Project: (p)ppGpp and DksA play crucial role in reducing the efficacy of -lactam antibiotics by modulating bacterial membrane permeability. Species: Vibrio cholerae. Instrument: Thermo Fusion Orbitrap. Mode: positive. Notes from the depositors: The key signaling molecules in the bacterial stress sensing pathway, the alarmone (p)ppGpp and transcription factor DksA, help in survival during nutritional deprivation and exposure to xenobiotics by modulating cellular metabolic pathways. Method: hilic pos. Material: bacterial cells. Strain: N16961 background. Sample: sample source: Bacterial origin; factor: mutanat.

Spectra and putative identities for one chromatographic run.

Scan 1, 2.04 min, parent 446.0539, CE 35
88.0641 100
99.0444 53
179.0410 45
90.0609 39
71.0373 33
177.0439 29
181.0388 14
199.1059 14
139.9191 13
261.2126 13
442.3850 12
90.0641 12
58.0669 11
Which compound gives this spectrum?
Not annotated.

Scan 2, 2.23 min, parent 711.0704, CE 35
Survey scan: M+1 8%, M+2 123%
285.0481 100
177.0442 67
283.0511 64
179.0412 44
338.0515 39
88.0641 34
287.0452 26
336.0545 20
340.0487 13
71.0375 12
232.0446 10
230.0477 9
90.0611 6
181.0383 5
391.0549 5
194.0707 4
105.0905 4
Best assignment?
Unassigned.

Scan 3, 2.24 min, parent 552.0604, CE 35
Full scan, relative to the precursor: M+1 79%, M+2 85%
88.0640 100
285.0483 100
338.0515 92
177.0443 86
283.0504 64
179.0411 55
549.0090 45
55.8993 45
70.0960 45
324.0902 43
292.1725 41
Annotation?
No confident match or formula.

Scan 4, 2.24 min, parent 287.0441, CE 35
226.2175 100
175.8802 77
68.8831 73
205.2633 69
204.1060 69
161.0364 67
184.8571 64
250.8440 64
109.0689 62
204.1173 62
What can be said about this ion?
No confident match or formula.

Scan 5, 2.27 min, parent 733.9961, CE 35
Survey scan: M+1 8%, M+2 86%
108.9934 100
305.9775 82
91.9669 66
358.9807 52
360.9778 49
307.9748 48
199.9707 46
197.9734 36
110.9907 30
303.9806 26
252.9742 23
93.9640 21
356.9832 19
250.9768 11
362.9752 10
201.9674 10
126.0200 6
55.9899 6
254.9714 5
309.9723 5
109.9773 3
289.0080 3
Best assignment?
No confident match or formula.

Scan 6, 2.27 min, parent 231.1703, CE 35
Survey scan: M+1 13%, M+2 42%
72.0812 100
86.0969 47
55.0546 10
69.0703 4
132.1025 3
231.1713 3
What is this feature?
Neutral formula C11H22N2O3 ([M+H]+); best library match ValylIsoleucine, SMILES CCC(C)C(NC(=O)C(N)C(C)C)C(=O)O. No standard was run, so an isomer is possible.
Annotated peaks: m/z 231.1713 C11H23N2O3+ precursor; m/z 132.1025 C6H14NO2+ loss of C5H9NO; m/z 86.0969 C5H12N+; m/z 72.0812 C4H10N+; m/z 55.0546 C4H7+

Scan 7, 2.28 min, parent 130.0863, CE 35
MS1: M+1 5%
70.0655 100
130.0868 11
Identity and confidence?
Composition C6H12NO2+; not identified further.
Annotated peaks: m/z 130.0868 C6H12NO2+ precursor; m/z 70.0655 C4H8N+ loss of C2H4O2
Possible structures for C6H11NO2 [M+H]+ (probability): O=C(O)CC1CCCN1 20%; Methyl D-prolinate, COC(=O)C1CCCN1 12%; methyl 3,3-dimethylaziridine-2-carboxylate, COC(=O)C1NC1(C)C 4%; not listed 64%

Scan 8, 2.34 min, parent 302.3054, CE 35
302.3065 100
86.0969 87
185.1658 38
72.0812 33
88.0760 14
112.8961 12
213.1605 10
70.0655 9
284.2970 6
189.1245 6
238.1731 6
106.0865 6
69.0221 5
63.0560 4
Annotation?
Composition C18H40NO2+; not identified further.
Annotated peaks: m/z 302.3065 C18H40NO2+ precursor; m/z 284.2970 C18H38NO+ loss of H2O

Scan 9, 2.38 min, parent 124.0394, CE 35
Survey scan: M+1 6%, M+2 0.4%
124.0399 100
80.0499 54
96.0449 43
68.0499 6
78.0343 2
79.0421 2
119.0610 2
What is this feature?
Composition C6H6NO2+; not identified further.
Annotated peaks: m/z 124.0399 C6H6NO2+ precursor; m/z 96.0449 C5H6NO+ loss of CO; m/z 80.0499 C5H6N+ loss of CO2; m/z 78.0343 C5H4N+ loss of CH2O2; m/z 68.0499 C4H6N+ loss of C2O2

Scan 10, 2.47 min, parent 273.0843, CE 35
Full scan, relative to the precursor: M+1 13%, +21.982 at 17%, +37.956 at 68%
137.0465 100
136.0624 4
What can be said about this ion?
Composition C10H9N8O2+; not identified further. Likely class: Imidazopyrimidines.
Annotated peaks: m/z 137.0465 C5H5N4O+

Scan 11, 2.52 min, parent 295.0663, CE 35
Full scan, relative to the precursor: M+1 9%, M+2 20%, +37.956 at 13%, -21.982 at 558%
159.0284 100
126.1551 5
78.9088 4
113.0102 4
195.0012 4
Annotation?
Composition C10H8N8NaO2+; not identified further. This ion alone may not settle the call.
Annotated peaks: m/z 159.0284 C5H4N4NaO+

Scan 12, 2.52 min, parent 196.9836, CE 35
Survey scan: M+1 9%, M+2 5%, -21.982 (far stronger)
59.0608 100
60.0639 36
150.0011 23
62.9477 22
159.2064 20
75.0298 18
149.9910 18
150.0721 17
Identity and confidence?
Unassigned.

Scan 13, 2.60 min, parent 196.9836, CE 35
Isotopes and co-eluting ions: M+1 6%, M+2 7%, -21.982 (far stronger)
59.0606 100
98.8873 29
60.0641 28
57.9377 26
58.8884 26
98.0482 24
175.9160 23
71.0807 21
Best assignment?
Unknown.

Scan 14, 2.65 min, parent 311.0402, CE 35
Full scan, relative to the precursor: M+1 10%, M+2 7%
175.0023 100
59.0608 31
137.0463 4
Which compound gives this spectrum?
Composition C10H8KN8O2+; not identified further. This ion alone may not settle the call.
Annotated peaks: m/z 175.0023 C5H4KN4O+

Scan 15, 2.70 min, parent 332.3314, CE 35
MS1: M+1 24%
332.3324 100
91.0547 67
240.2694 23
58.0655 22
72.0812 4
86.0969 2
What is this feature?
Composition C23H42N+; not identified further. Likely class: Benzene and substituted derivatives.
Annotated peaks: m/z 332.3324 C23H42N+ precursor; m/z 240.2694 C16H34N+ loss of C7H8; m/z 91.0547 C7H7+; m/z 72.0812 C4H10N+; m/z 58.0655 C3H8N+

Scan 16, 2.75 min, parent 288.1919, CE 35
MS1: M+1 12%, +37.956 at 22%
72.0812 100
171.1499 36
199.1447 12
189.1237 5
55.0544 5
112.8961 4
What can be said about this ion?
Likely formula C13H25N3O4 ([M+H]+, ion C13H26N3O4+).
Annotated peaks: m/z 199.1447 C10H19N2O2+ loss of C3H7NO2; m/z 189.1237 C8H17N2O3+ loss of C5H9NO; m/z 171.1499 C9H19N2O+; m/z 72.0812 C4H10N+; m/z 55.0544 C4H7+
Possible structures for C13H25N3O4 [M+H]+ (probability): Val-Val-Ala, CC(NC(=O)C(NC(=O)C(N)C(C)C)C(C)C)C(=O)O 27%; Val-Ala-Val, CC(NC(=O)C(N)C(C)C)C(=O)NC(C(=O)O)C(C)C 7%; not listed 66%

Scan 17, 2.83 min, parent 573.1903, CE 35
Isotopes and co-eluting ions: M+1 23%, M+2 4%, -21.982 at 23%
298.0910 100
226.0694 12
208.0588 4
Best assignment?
Likely formula C11H17NO7 ([2M+Na]+, ion C22H34N2NaO14+). This ion alone may not settle the call.
Annotated peaks: m/z 298.0910 C11H17NNaO7+; m/z 226.0694 C8H13NNaO5+; m/z 208.0588 C8H11NNaO4+

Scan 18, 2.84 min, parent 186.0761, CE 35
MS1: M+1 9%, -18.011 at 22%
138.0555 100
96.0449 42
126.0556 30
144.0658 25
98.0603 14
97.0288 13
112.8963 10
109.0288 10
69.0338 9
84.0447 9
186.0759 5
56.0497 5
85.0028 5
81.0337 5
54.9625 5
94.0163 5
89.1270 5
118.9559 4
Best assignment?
Composition C8H12NO4+; not identified further.
Annotated peaks: m/z 186.0759 C8H12NO4+ precursor; m/z 144.0658 C6H10NO3+ loss of C2H2O; m/z 138.0555 C7H8NO2+ loss of CH4O2; m/z 126.0556 C6H8NO2+ loss of C2H4O2; m/z 109.0288 C6H5O2+ loss of C2H7NO2; m/z 98.0603 C5H8NO+ loss of C3H4O3; m/z 97.0288 C5H5O2+ loss of C3H7NO2; m/z 96.0449 C5H6NO+ loss of C3H6O3; m/z 84.0447 C4H6NO+; m/z 81.0337 C5H5O+; m/z 69.0338 C4H5O+; m/z 56.0497 C3H6N+

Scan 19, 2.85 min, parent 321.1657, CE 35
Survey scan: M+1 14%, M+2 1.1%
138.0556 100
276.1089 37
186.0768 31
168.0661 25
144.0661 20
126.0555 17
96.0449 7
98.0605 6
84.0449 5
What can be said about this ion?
Composition C13H25N2O7+; not identified further.
Annotated peaks: m/z 276.1089 C11H18NO7+ loss of C2H7N; m/z 186.0768 C8H12NO4+; m/z 168.0661 C8H10NO3+; m/z 144.0661 C6H10NO3+; m/z 138.0556 C7H8NO2+; m/z 126.0555 C6H8NO2+; m/z 98.0605 C5H8NO+; m/z 96.0449 C5H6NO+; m/z 84.0449 C4H6NO+

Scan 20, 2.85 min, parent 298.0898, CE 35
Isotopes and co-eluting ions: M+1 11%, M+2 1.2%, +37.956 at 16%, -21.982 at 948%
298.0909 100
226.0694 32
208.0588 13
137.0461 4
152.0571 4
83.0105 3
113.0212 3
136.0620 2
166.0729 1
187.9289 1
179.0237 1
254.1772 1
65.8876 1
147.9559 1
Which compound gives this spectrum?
Likely formula C11H17NO7 ([M+Na]+, ion C11H17NNaO7+).
Annotated peaks: m/z 298.0909 C11H17NNaO7+ precursor; m/z 226.0694 C8H13NNaO5+ loss of C3H4O2; m/z 208.0588 C8H11NNaO4+ loss of C3H6O3; m/z 136.0620 C4H10NO4+; m/z 113.0212 C3H6NaO3+; m/z 83.0105 C2H4NaO2+
Possible structures for C11H17NO7 [M+Na]+ (probability): CC(O)=NC1C2OCC(O2)C(O)C1OC(C)C(=O)O 48%; CC(=O)NC1C2COC(O2)C(O)C1OC(C)C(=O)O 5%; not listed 47%

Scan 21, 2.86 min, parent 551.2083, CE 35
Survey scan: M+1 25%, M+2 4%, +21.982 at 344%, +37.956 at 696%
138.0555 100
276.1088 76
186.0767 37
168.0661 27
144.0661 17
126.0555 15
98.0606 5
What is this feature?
Composition C22H35N2O14+; not identified further.
Annotated peaks: m/z 276.1088 C11H18NO7+; m/z 186.0767 C8H12NO4+; m/z 168.0661 C8H10NO3+; m/z 144.0661 C6H10NO3+; m/z 138.0555 C7H8NO2+; m/z 126.0555 C6H8NO2+; m/z 98.0606 C5H8NO+

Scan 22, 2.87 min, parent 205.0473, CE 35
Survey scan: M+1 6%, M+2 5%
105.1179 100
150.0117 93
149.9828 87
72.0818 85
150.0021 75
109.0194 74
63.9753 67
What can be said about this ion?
Unknown.

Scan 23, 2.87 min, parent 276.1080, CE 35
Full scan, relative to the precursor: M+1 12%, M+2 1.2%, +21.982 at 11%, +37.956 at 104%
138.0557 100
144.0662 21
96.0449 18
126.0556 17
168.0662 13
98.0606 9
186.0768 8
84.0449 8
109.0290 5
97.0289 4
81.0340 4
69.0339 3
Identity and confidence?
Composition C11H18NO7+; not identified further.
Annotated peaks: m/z 186.0768 C8H12NO4+ loss of C3H6O3; m/z 168.0662 C8H10NO3+; m/z 144.0662 C6H10NO3+; m/z 138.0557 C7H8NO2+; m/z 126.0556 C6H8NO2+; m/z 109.0290 C6H5O2+; m/z 98.0606 C5H8NO+; m/z 97.0289 C5H5O2+; m/z 96.0449 C5H6NO+; m/z 84.0449 C4H6NO+

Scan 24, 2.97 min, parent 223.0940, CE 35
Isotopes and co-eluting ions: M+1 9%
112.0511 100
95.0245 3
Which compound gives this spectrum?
Composition C8H11N6O2+; not identified further.
Annotated peaks: m/z 112.0511 C4H6N3O+

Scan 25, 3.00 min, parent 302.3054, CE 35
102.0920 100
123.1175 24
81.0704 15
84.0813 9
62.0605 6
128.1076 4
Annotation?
Composition C18H40NO2+; not identified further.
Annotated peaks: m/z 123.1175 C9H15+; m/z 81.0704 C6H9+
